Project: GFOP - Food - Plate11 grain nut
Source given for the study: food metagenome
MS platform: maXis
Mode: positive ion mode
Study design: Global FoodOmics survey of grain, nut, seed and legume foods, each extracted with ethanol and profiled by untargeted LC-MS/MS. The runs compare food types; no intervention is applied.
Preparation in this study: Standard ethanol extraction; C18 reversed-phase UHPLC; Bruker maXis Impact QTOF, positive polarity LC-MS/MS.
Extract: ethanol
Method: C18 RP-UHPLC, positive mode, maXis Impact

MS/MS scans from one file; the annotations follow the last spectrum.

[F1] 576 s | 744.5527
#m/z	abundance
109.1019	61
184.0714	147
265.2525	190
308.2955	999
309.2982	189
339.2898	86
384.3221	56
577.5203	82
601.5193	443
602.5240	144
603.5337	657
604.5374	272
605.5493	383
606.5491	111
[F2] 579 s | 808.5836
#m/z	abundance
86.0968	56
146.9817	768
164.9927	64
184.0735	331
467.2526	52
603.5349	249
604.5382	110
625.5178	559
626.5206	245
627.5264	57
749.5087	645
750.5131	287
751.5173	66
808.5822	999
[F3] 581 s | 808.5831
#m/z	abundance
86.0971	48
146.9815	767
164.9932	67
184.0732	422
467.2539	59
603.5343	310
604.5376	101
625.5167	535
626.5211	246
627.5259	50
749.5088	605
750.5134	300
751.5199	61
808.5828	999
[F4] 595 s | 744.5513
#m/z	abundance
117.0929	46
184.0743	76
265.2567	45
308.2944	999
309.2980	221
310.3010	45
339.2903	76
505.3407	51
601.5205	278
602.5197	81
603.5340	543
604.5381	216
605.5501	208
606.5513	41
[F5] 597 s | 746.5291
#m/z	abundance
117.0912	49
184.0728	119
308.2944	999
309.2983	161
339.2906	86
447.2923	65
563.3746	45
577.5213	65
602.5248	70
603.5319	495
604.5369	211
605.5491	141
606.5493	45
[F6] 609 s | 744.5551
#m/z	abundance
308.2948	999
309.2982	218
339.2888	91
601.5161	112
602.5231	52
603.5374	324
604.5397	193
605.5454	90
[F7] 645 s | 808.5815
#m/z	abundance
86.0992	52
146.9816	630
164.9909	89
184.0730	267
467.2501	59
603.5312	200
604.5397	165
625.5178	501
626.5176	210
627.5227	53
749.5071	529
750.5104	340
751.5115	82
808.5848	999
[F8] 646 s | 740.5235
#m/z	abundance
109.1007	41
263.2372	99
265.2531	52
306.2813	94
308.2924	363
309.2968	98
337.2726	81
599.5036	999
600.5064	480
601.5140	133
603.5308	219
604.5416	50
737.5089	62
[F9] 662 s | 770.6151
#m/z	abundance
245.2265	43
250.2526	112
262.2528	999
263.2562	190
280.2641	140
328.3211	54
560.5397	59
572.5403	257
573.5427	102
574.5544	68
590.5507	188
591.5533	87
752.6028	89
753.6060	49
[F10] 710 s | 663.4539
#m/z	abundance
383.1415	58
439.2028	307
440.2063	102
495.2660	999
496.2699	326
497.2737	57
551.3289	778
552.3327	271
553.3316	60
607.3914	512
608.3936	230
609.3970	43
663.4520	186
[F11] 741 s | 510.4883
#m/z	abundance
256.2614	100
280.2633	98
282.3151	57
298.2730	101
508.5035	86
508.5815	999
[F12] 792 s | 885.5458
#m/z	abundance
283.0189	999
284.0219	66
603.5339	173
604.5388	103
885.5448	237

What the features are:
F1 (744.5527): Composition C41H79NO8P+; not identified further. Likely class: Glycerophospholipids.
Peak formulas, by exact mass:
109.1019: C8H13+
265.2525: C18H33O+
308.2955: C20H38NO+
339.2898: C21H39O3+
577.5203: C37H69O4+
601.5193: C39H69O4+
603.5337: C39H71O4+
605.5493: C39H73O4+
F2 (808.5836): Composition C44H84NNaO8P+; not identified further. Likely class: Glycerophospholipids.
Peak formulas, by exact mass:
86.0968: C5H12N+
146.9817: C2H5NaO4P+
164.9927: C2H7NaO5P+
467.2526: C23H41NaO6P+
749.5087: C41H75NaO8P+ loss of C3H9N
F3 (808.5831): Composition C44H84NNaO8P+; not identified further.
Peak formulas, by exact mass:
86.0971: C5H12N+
146.9815: C2H5NaO4P+
164.9932: C2H7NaO5P+
467.2539: C23H41NaO6P+
749.5088: C41H75NaO8P+ loss of C3H9N
808.5828: C44H84NNaO8P+ (precursor)
F4 (744.5513): Composition C41H79NO8P+; not identified further. Likely class: Glycerophospholipids.
Peak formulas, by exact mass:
308.2944: C20H38NO+
339.2903: C21H39O3+
601.5205: C39H69O4+
603.5340: C39H71O4+
605.5501: C39H73O4+
F5 (746.5291): Not annotated.
F6 (744.5551): PE 36:2, C41H78NO8P, [M+H]+; phosphatidylethanolamine by its class-specific fragments.
Peak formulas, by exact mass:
308.2948: C20H38NO+
339.2888: C21H39O3+
603.5374: C39H71O4+
F7 (808.5815): Composition C44H84NNaO8P+; not identified further. Likely class: Glycerophospholipids.
Peak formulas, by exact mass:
146.9816: C2H5NaO4P+
603.5312: C37H72NaO4+
749.5071: C41H75NaO8P+ loss of C3H9N
808.5848: C44H84NNaO8P+ (precursor)
F8 (740.5235): Level 3: PE 36:4 | C41H74NO8P | [M+H]+.
Peak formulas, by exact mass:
109.1007: C8H13+
263.2372: C18H31O+
265.2531: C18H33O+
599.5036: C39H67O4+
F9 (770.6151): Lipid HexCer 38:2;O3 (C44H83NO9, [M+H]+); chains and positions are not fixed.
Peak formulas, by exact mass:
245.2265: C18H29+
250.2526: C17H32N+
262.2528: C18H32N+
280.2641: C18H34NO+
328.3211: C20H42NO2+
560.5397: C37H70NO2+
572.5403: C38H70NO2+
574.5544: C38H72NO2+
590.5507: C38H72NO3+
752.6028: C44H82NO8+ loss of H2O
F10 (663.4539): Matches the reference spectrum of Tris(2,4-di-tert-butylphenyl)phosphate. Formula C42H63O4P, ion [M+H]+, structure CC(C)(C)c1ccc(OP(=O)(Oc2ccc(C(C)(C)C)cc2C(C)(C)C)Oc2ccc(C(C)(C)C)cc2C(C)(C)C)c(C(C)(C)C)c1.
Peak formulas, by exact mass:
383.1415: C22H24O4P+
439.2028: C26H32O4P+
495.2660: C30H40O4P+
551.3289: C34H48O4P+
607.3914: C38H56O4P+ loss of C4H8
663.4520: C42H64O4P+ (precursor)
F11 (510.4883): Unassigned.
F12 (885.5458): C45H83NaO13P+; most likely C45H83O13P as [M+Na]+. No structure assigned. Likely class: Glycerophospholipids.
Peak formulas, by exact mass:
283.0189: C6H13NaO9P+
885.5448: C45H83NaO13P+ (precursor)
